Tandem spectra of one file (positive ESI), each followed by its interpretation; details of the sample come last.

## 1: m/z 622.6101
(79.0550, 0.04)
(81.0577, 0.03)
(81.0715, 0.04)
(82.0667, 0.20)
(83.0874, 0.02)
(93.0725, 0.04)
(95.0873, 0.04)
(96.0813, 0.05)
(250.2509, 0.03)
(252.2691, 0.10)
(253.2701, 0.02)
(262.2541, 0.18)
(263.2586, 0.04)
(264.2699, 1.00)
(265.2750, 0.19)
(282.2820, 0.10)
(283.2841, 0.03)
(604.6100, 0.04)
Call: Ion C40H80NO3+, likely [M+H]+ of C40H79NO3; structure open. tR 7.2 min.

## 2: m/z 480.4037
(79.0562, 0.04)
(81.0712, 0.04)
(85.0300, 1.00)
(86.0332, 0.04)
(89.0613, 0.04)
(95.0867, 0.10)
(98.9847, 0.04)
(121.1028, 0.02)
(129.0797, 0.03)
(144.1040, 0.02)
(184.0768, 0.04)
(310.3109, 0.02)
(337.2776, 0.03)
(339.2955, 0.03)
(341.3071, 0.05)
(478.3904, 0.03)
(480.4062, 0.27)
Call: Composition C29H54NO4+; not identified further. Class: Fatty Acyls. tR 3.6 min.

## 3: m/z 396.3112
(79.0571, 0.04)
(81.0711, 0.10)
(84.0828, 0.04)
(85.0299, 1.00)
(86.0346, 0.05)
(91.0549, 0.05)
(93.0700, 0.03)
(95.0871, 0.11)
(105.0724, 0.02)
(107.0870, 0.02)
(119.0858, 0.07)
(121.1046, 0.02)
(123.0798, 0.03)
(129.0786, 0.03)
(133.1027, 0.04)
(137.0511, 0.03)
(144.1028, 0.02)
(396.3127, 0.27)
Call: Composition C23H42NO4+; not identified further. tR 2.9 min.

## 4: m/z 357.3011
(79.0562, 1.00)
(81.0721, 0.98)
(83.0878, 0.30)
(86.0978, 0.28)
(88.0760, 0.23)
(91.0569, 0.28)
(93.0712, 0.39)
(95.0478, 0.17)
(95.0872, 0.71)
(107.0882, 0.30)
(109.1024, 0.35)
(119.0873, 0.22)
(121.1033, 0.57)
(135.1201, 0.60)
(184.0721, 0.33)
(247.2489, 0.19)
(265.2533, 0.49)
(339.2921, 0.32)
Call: Level 4: C21H40O4 | [M+H]+. tR 3.8 min.

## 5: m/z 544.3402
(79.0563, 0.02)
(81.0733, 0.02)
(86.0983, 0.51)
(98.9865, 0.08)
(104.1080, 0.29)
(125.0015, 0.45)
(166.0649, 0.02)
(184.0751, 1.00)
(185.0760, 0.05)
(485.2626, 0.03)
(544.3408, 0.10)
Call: Composition C26H52NNaO7P+; not identified further. This ion alone may not settle the call. tR 3.1 min.

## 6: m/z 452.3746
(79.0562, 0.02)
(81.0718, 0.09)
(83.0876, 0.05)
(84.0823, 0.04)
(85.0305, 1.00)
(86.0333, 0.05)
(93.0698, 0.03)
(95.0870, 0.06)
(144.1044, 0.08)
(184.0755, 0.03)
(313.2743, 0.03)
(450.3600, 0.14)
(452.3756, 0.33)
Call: Composition C27H50NO4+; not identified further. tR 3.2 min.

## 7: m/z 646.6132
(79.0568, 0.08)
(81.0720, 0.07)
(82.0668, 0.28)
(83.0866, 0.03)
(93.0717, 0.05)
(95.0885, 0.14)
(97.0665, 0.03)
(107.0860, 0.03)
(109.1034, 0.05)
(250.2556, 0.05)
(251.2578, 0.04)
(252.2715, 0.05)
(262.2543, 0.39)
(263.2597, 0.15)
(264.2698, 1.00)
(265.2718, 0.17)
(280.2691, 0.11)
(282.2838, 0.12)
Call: [M+H]+ of Cer 42:3;O2, C42H79NO3 (rule-based lipid annotation). tR 6.8 min.

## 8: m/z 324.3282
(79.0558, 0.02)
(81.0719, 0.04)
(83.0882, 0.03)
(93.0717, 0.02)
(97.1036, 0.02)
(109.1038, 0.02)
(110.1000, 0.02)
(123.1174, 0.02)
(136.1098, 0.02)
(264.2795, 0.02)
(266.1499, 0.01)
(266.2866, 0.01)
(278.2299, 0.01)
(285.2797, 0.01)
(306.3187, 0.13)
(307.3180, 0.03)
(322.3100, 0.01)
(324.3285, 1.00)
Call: Tentative composition C21H42NO+. tR 4.6 min.

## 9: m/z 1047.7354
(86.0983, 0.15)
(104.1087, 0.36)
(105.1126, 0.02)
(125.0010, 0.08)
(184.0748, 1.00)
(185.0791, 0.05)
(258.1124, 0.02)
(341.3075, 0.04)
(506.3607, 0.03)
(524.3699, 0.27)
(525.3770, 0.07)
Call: Composition C52H109N2O14P2+; not identified further. Class: Glycerophospholipids. tR 3.3 min.

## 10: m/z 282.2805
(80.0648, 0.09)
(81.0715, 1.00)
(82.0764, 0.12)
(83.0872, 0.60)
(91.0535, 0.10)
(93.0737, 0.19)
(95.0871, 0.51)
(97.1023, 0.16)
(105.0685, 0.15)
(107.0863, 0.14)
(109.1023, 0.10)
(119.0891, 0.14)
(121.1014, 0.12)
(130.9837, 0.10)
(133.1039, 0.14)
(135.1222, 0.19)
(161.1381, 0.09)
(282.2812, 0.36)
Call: Composition C18H36NO+; not identified further. tR 3.9 min.

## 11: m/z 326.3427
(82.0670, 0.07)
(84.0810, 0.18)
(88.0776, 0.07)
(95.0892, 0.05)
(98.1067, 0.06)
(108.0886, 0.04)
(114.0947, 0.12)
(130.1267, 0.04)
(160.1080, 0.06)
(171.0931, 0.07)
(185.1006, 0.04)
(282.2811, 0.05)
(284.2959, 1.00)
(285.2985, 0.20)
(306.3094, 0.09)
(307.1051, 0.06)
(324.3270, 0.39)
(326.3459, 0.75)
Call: Composition C21H44NO+; not identified further. tR 4.8 min.
Chance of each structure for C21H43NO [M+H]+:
- N-propyloctadecanamide, CCCCCCCCCCCCCCCCCC(=O)NCCC, p=14%
- none of these, p=86%

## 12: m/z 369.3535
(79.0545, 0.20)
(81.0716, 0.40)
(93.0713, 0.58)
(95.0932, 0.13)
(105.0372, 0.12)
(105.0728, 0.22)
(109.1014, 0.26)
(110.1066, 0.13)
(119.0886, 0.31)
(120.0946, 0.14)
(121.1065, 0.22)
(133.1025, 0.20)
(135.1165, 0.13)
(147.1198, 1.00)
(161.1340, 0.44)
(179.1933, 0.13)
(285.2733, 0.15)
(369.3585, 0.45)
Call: Tentative composition C27H45+. tR 5.5 min.

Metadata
Organism or sample type: Mus musculus
Instrument: maXis
Preparation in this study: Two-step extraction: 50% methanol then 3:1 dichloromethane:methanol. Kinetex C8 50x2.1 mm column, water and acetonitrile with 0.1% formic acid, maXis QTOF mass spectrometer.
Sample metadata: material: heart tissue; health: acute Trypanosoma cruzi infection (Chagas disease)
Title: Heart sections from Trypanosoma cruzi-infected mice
